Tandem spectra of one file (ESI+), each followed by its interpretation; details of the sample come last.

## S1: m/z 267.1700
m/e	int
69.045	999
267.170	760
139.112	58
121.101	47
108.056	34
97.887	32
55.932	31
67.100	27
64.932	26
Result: Ion formula C14H23N2O3+; adduct and structure open. tR 2.3 min.
Annotated peaks: 69.045 C3H5N2+; 121.101 C9H13+; 139.112 C9H15O+; 267.170 C14H23N2O3+ precursor

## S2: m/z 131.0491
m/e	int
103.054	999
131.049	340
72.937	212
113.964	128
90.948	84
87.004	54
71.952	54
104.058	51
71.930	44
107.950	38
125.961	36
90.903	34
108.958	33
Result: Ion formula C9H7O+; adduct and structure open. tR 3.1 min.
Annotated peaks: 103.054 C8H7+ (loss of CO); 131.049 C9H7O+ precursor
Possible structures for C9H8O2 [M+H-H2O]+ (probability): Cinnamic acid, O=C(O)C=Cc1ccccc1 14%; something else 86%

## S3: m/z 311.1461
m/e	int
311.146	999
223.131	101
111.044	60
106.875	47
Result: Ion formula C14H24NaO6+; adduct and structure open. tR 4.3 min.
Annotated peaks: 111.044 C6H7O2+; 223.131 C11H20NaO3+ (loss of C3H4O3); 311.146 C14H24NaO6+ precursor
Possible structures for C14H24O6 [M+Na]+ (probability): ethyl 4,4-diethoxy-2-(ethoxymethylidene)-3-oxopentanoate, CCOC=C(C(=O)OCC)C(=O)C(C)(OCC)OCC 22%; something else 78%

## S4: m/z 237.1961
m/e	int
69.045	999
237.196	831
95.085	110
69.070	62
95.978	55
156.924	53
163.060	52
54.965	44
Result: C14H25N2O+; most likely C14H24N2O as [M+H]+. No structure assigned. tR 4.0 min.
Annotated peaks: 69.045 C3H5N2+; 69.070 C5H9+; 95.085 C7H11+; 237.196 C14H25N2O+ precursor

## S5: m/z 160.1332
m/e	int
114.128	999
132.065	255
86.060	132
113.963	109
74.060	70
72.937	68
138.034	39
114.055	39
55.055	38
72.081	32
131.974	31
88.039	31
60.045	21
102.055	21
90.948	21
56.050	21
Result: Ion formula C8H18NO2+; adduct and structure open. Likely class: Carboxylic acids and derivatives. tR 2.0 min.
Annotated peaks: 74.060 C3H8NO+ (loss of C5H10O); 86.060 C4H8NO+ (loss of C4H10O); 114.128 C7H16N+ (loss of CH2O2)

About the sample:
Sample origin: Homo sapiens
Mass spectrometer: Q Exactive
Clinical group: sleep deprivation
Time: Visit1
Method: C18 positive mode Q Exactive
Material: blood plasma
Sampling clock time: 17:20
Extract: methanol-water (4:1)
Dataset: ONR Primary - Human-Plasma
MassIVE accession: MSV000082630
